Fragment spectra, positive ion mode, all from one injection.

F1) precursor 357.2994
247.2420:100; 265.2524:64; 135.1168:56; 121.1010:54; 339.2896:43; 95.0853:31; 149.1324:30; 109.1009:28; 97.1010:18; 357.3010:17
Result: C21H40O4, seen as [M+H]+: MG 18:1. Class: monoacylglycerol. It comes off at 25.8 min.
Assigned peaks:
  m/z 95.0853 C7H11+
  m/z 97.1010 C7H13+
  m/z 109.1009 C8H13+
  m/z 121.1010 C9H13+
  m/z 135.1168 C10H15+
  m/z 149.1324 C11H17+
  m/z 247.2420 C18H31+
  m/z 265.2524 C18H33O+ (loss of C3H8O3)
  m/z 339.2896 C21H39O3+ (loss of H2O)
  m/z 357.3010 C21H41O4+ (precursor)

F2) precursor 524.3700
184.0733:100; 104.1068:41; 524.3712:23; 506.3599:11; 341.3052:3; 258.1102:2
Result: LPC 18:0, C26H54NO7P, [M+H]+; lysophosphatidylcholine by its class-specific fragments. It comes off at 26.2 min.
Assigned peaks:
  m/z 104.1068 C5H14NO+
  m/z 184.0733 C5H15NO4P+
  m/z 506.3599 C26H53NO6P+ (loss of H2O)
  m/z 524.3712 C26H55NO7P+ (precursor)

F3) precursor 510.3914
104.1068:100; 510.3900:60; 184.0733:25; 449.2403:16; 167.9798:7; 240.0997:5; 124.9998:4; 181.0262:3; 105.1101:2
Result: Lipid LPC O-18:0 (C26H56NO6P, [M+H]+), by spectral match. The spectrum gives chain length, not branching or attachment site. Belongs to ether lysophosphatidylcholine. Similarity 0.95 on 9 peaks. It comes off at 26.7 min.
Assigned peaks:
  m/z 104.1068 C5H14NO+
  m/z 124.9998 C2H6O4P+
  m/z 181.0262 C5H10O5P+
  m/z 184.0733 C5H15NO4P+
  m/z 240.0997 C8H19NO5P+
  m/z 510.3900 C26H57NO6P+ (precursor)

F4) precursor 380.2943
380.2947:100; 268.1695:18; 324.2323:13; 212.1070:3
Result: Likely formula C26H37NO ([M+H]+, ion C26H38NO+). Estimated probability 0.92. It comes off at 27.1 min.
Assigned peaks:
  m/z 212.1070 C14H14NO+
  m/z 268.1695 C18H22NO+
  m/z 324.2323 C22H30NO+ (loss of C4H8)
  m/z 380.2947 C26H38NO+ (precursor)
Ranked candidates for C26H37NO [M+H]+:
  2-phenyl-N-(2,4,6-tritert-butylphenyl)acetamide, CC(C)(C)c1cc(C(C)(C)C)c(NC(=O)Cc2ccccc2)c(C(C)(C)C)c1 (0.22)
  Cc1ccc(C(=O)Nc2c(C(C)(C)C)cc(C(C)(C)C)cc2C(C)(C)C)cc1 (in silico) (0.04)
  not listed (0.74)

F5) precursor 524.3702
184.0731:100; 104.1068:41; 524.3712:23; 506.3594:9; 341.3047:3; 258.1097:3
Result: Fragments are those of a lysophosphatidylcholine. Mass fits LPC 18:0, C26H54NO7P, as [M+H]+. Branching and the place of the chain on the backbone are not determined. It comes off at 27.2 min.
Assigned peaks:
  m/z 104.1068 C5H14NO+
  m/z 184.0731 C5H15NO4P+
  m/z 506.3594 C26H53NO6P+ (loss of H2O)
  m/z 524.3712 C26H55NO7P+ (precursor)

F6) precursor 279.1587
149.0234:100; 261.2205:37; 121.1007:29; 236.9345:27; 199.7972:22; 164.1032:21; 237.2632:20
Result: Likely formula C16H22O4 ([M+H]+, ion C16H23O4+). Likely class: Benzene and substituted derivatives. Estimated probability 0.95. It comes off at 27.3 min.
Assigned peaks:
  m/z 121.1007 C9H13+
  m/z 149.0234 C8H5O3+
Ranked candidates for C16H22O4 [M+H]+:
  Dibutyl phthalate, CCCCOC(=O)c1ccccc1C(=O)OCCCC (0.30)
  Diisobutyl phthalate, CC(C)COC(=O)c1ccccc1C(=O)OCC(C)C (0.05)
  Octyl hydrogen phthalate, CCCCCCCCOC(=O)c1ccccc1C(=O)O (0.04)
  not listed (0.61)

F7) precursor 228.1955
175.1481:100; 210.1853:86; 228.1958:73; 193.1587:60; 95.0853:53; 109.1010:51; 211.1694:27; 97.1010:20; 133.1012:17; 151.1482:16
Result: The ion is C13H26NO2+. Likely class: Fatty Acyls. Estimated probability 1.00. It comes off at 27.7 min.
Assigned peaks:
  m/z 95.0853 C7H11+
  m/z 97.1010 C7H13+
  m/z 109.1010 C8H13+
  m/z 133.1012 C10H13+ (loss of C3H13NO2)
  m/z 151.1482 C11H19+ (loss of C2H7NO2)
  m/z 175.1481 C13H19+ (loss of 2 H2O + NH3)
  m/z 193.1587 C13H21O+ (loss of H2O + NH3)
  m/z 210.1853 C13H24NO+ (loss of H2O)
  m/z 211.1694 C13H23O2+ (loss of NH3)
  m/z 228.1958 C13H26NO2+ (precursor)

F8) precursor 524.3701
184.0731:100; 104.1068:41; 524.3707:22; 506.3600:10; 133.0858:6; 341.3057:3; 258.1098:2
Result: LPC 18:0, C26H54NO7P, [M+H]+; lysophosphatidylcholine by its class-specific fragments. It comes off at 28.3 min.
Assigned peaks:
  m/z 104.1068 C5H14NO+
  m/z 184.0731 C5H15NO4P+
  m/z 506.3600 C26H53NO6P+ (loss of H2O)
  m/z 524.3707 C26H55NO7P+ (precursor)

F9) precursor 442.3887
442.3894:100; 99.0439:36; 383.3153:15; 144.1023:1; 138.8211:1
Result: The ion is C26H52NO4+. Estimated probability 0.97. It comes off at 29.1 min.
Assigned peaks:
  m/z 99.0439 C5H7O2+
  m/z 144.1023 C7H14NO2+
  m/z 383.3153 C23H43O4+ (loss of C3H9N)
  m/z 442.3894 C26H52NO4+ (precursor)

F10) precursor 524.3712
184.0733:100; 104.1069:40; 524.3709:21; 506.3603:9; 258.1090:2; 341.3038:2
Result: lysophosphatidylcholine; LPC 18:0; C26H54NO7P; [M+H]+. It comes off at 29.4 min.
Assigned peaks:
  m/z 104.1069 C5H14NO+
  m/z 184.0733 C5H15NO4P+
  m/z 506.3603 C26H53NO6P+ (loss of H2O)
  m/z 524.3709 C26H55NO7P+ (precursor)

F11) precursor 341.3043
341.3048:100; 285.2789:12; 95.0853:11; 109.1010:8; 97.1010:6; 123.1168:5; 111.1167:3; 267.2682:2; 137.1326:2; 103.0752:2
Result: The ion is C21H41O3+. Likely class: Glycerolipids. Estimated probability 1.00. It comes off at 30.3 min.
Assigned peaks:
  m/z 95.0853 C7H11+
  m/z 97.1010 C7H13+
  m/z 103.0752 C5H11O2+
  m/z 109.1010 C8H13+
  m/z 111.1167 C8H15+
  m/z 123.1168 C9H15+
  m/z 137.1326 C10H17+
  m/z 267.2682 C18H35O+ (loss of C3H6O2)
  m/z 285.2789 C18H37O2+ (loss of C3H4O)
  m/z 341.3048 C21H41O3+ (precursor)

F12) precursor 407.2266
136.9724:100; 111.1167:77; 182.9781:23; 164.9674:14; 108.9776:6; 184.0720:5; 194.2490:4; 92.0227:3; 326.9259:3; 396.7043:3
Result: Likely formula C20H38O4S2 ([M+H]+, ion C20H39O4S2+). Estimated probability 0.97. It comes off at 30.6 min.
Assigned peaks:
  m/z 108.9776 C2H5OS2+
  m/z 111.1167 C8H15+
  m/z 136.9724 C3H5O2S2+
  m/z 164.9674 C4H5O3S2+
  m/z 182.9781 C4H7O4S2+
Ranked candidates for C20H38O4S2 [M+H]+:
  CCCCC(CC)COC(=O)CSSCC(=O)OCC(CC)CCCC (0.26)
  CC(C)CCCCCOC(=O)CSSCC(=O)OCCCCCC(C)C (0.12)
  octyl 2-[(2-octoxy-2-oxoethyl)disulfanyl]acetate, CCCCCCCCOC(=O)CSSCC(=O)OCCCCCCCC (0.06)
  not listed (0.56)

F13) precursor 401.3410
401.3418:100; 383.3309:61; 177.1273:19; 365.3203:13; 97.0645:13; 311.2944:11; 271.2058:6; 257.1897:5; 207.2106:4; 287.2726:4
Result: Level 3: C27H44O2 | [M+H]+ | 7-alpha-hydroxy-4-cholesten-3-one or isomer | CC(C)CCCC(C)C1CCC2C3C(O)CC4=CC(=O)CCC4(C)C3CCC12C Ambiguous: 7alpha-Hydroxy-4-cholesten-3-one (CC(C)CCCC(C)C1CCC2C3C(O)C=C4CC(=O)CCC4(C)C3CCC12C) fits too. Compound class: Lipids and lipid-like molecules > Steroids and steroid derivatives. It comes off at 30.7 min.
Assigned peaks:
  m/z 97.0645 C6H9O+
  m/z 177.1273 C12H17O+
  m/z 207.2106 C15H27+
  m/z 257.1897 C18H25O+
  m/z 271.2058 C19H27O+
  m/z 287.2726 C21H35+
  m/z 365.3203 C27H41+ (loss of 2 H2O)
  m/z 383.3309 C27H43O+ (loss of H2O)
  m/z 401.3418 C27H45O2+ (precursor)

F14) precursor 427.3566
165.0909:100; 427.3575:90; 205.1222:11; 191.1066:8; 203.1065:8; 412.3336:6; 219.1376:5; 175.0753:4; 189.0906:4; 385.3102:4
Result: The ion is C29H47O2+. Likely class: Prenol lipids. Estimated probability 1.00. It comes off at 30.9 min.
Assigned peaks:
  m/z 165.0909 C10H13O2+
  m/z 175.0753 C11H11O2+
  m/z 189.0906 C12H13O2+
  m/z 191.1066 C12H15O2+
  m/z 203.1065 C13H15O2+
  m/z 205.1222 C13H17O2+
  m/z 219.1376 C14H19O2+
  m/z 427.3575 C29H47O2+ (precursor)
Ranked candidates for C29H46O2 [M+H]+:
  CC(C)=CCCC(C)=CCCC(C)CCCC1(C)CCc2c(C)c(O)c(C)c(C)c2O1 (0.46)
  CC(C)=CCCC(C)=CCCC(C)=CCCC(C)CCc1c(C)c(O)c(C)c(C)c1O (0.06)
  not listed (0.48)

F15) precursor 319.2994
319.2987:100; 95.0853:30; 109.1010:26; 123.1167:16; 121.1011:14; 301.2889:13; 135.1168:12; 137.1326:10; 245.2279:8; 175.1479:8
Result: The ion is C22H39O+. Likely class: Fatty Acyls. Estimated probability 1.00. It comes off at 31.8 min.
Assigned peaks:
  m/z 95.0853 C7H11+
  m/z 109.1010 C8H13+
  m/z 121.1011 C9H13+
  m/z 123.1167 C9H15+
  m/z 135.1168 C10H15+
  m/z 137.1326 C10H17+
  m/z 175.1479 C13H19+
  m/z 301.2889 C22H37+ (loss of H2O)
  m/z 319.2987 C22H39O+ (precursor)

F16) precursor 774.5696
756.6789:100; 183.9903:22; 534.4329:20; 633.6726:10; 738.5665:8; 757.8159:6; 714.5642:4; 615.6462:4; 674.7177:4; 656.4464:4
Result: Unassigned. It comes off at 31.9 min.

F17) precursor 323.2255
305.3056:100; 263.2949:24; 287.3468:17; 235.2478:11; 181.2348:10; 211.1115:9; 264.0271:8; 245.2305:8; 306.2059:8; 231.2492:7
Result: No confident match or formula. It comes off at 32.1 min.

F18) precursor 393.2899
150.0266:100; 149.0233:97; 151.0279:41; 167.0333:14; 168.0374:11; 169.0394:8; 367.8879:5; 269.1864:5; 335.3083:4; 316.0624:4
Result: Unknown. It comes off at 32.2 min.

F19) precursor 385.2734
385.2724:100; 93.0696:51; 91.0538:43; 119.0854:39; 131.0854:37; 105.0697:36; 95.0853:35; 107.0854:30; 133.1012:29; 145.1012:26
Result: The ion is C25H37O3+. Estimated probability 1.00. It comes off at 34.0 min.
Assigned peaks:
  m/z 91.0538 C7H7+
  m/z 93.0696 C7H9+
  m/z 95.0853 C7H11+
  m/z 105.0697 C8H9+
  m/z 107.0854 C8H11+
  m/z 119.0854 C9H11+
  m/z 131.0854 C10H11+
  m/z 133.1012 C10H13+
  m/z 145.1012 C11H13+
  m/z 385.2724 C25H37O3+ (precursor)

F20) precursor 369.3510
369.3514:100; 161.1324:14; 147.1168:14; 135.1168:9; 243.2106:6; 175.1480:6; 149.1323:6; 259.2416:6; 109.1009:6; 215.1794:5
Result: The ion is C27H45+. Likely class: Steroids and steroid derivatives. Estimated probability 1.00. It comes off at 34.1 min.
Assigned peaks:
  m/z 109.1009 C8H13+
  m/z 135.1168 C10H15+
  m/z 147.1168 C11H15+
  m/z 149.1323 C11H17+
  m/z 161.1324 C12H17+
  m/z 175.1480 C13H19+
  m/z 215.1794 C16H23+
  m/z 243.2106 C18H27+
  m/z 259.2416 C19H31+
  m/z 369.3514 C27H45+ (precursor)

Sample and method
Species: Papio anubis
Mass spectrometer: LTQ Orbitrap Velos (Thermo Scientific)
Study design: Study of how moderate maternal nutrient restriction causing intrauterine growth restriction affects fetal baboon cardiac tissue. Lipidomics of fetal heart tissue was done, with fetuses from control-fed or 70% diet-restricted mothers.
Preparation in this study: Lipid extraction from fetal left ventricle tissue; nanoACQUITY UPLC HSS T3 reverse-phase column, positive ESI, LTQ Orbitrap Velos, m/z 200-2000.
Material: fetal cardiac tissue
Dataset: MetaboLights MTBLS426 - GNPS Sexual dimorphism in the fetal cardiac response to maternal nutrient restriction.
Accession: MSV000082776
